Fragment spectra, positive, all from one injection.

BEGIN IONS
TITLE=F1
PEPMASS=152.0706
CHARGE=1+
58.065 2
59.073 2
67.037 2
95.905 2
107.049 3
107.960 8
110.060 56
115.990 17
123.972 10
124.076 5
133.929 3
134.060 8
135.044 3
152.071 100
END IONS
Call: The ion is C8H10NO2+. tR 170 s.
Candidates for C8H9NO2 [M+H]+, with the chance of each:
  Acetaminophen, CC(=O)Nc1ccc(O)cc1 17%
  1-(5-amino-2-hydroxyphenyl)ethanone, CC(=O)c1cc(N)ccc1O 3%
  other 80%
Peak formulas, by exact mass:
  107.049: C7H7O+ (CH3NO lost)
  110.060: C6H8NO+ (C2H2O lost)
  124.076: C7H10NO+ (CO lost)
  134.060: C8H8NO+ (H2O lost)
  135.044: C8H7O2+ (NH3 lost)
  152.071: C8H10NO2+ (precursor)

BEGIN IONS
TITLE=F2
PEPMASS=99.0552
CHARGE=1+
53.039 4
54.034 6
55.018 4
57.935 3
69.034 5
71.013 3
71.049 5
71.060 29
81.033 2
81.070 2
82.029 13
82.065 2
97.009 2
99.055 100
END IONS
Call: The ion is C4H7N2O+. tR 166 s.
Peak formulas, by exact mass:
  54.034: C3H4N+ (CH3NO lost)
  55.018: C3H3O+ (CH4N2 lost)
  71.060: C3H7N2+ (CO lost)
  82.029: C4H4NO+ (NH3 lost)
  99.055: C4H7N2O+ (precursor)

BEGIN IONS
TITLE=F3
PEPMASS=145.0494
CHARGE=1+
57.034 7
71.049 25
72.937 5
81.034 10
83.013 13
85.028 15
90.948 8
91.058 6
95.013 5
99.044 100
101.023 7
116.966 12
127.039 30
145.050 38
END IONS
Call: The ion is C6H9O4+. tR 157 s.
Peak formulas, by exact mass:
  57.034: C3H5O+ (C3H4O3 lost)
  71.049: C4H7O+ (C2H2O3 lost)
  81.034: C5H5O+ (CH2O2 + H2O lost)
  83.013: C4H3O2+ (C2H6O2 lost)
  85.028: C4H5O2+ (C2H4O2 lost)
  95.013: C5H3O2+ (CH6O2 lost)
  99.044: C5H7O2+ (CH2O2 lost)
  101.023: C4H5O3+ (C2H4O lost)
  127.039: C6H7O3+ (H2O lost)
  145.050: C6H9O4+ (precursor)

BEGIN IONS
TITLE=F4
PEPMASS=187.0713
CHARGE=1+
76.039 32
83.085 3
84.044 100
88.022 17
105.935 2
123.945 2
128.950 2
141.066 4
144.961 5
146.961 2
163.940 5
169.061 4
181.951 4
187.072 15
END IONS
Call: The ion is C7H11N2O4+. Likely class: Carboxylic acids and derivatives. tR 169 s.
Candidates, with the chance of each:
  NC(CCC(=O)O)C(=O)NCC(=O)O as [M+H-H2O]+ 28%
  Pyroglutamylglycine, O=C(O)CNC(=O)C1CCC(O)=N1 as [M+H]+ 19%
  other 53%
Peak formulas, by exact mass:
  76.039: C2H6NO2+ (C5H5NO2 lost)
  84.044: C4H6NO+ (C3H5NO3 lost)
  169.061: C7H9N2O3+ (H2O lost)
  187.072: C7H11N2O4+ (precursor)

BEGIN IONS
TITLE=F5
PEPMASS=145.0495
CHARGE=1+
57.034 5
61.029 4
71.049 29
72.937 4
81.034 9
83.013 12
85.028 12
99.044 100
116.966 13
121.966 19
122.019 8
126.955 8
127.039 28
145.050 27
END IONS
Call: The ion is C6H9O4+. tR 164 s.
Peak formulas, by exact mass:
  57.034: C3H5O+ (C3H4O3 lost)
  61.029: C2H5O2+ (C4H4O2 lost)
  71.049: C4H7O+ (C2H2O3 lost)
  81.034: C5H5O+ (CH2O2 + H2O lost)
  83.013: C4H3O2+ (C2H6O2 lost)
  85.028: C4H5O2+ (C2H4O2 lost)
  99.044: C5H7O2+ (CH2O2 lost)
  127.039: C6H7O3+ (H2O lost)
  145.050: C6H9O4+ (precursor)

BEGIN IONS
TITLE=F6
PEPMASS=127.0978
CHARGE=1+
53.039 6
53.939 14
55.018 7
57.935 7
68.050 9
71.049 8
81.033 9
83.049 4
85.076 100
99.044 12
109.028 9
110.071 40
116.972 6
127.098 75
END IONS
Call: Ion C5H11N4+, likely [M+H]+ of C5H10N4; structure open. tR 163 s.
Candidates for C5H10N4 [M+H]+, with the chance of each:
  2-(3-cyanopropyl)guanidine, N#CCCCN=C(N)N 32%
  N=C(N)N1CCCC1=N (in silico) 6%
  5-methyl-4,5-dihydropyrimidine-2,6-diamine, CC1CN=C(N)N=C1N 4%
  other 58%
Peak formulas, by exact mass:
  68.050: C4H6N+ (CH5N3 lost)
  85.076: C4H9N2+ (CH2N2 lost)
  110.071: C5H8N3+ (NH3 lost)
  127.098: C5H11N4+ (precursor)

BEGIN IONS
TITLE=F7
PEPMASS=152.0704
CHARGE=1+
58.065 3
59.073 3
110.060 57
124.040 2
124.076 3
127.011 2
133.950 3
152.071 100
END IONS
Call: The ion is C8H10NO2+. tR 154 s.
Peak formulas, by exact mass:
  110.060: C6H8NO+ (C2H2O lost)
  124.076: C7H10NO+ (CO lost)
  152.071: C8H10NO2+ (precursor)

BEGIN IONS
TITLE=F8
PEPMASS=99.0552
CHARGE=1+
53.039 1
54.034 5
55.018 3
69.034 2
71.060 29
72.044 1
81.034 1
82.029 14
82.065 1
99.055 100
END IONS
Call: The ion is C4H7N2O+. tR 159 s.
Peak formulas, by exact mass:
  54.034: C3H4N+ (CH3NO lost)
  55.018: C3H3O+ (CH4N2 lost)
  71.060: C3H7N2+ (CO lost)
  72.044: C3H6NO+ (HCN lost)
  82.029: C4H4NO+ (NH3 lost)
  99.055: C4H7N2O+ (precursor)

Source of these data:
Organism: Homo sapiens
Material: serum (reference material SRM 971)
Method: LC-MS/MS positive, data-dependent MS2 setting IE1
Title: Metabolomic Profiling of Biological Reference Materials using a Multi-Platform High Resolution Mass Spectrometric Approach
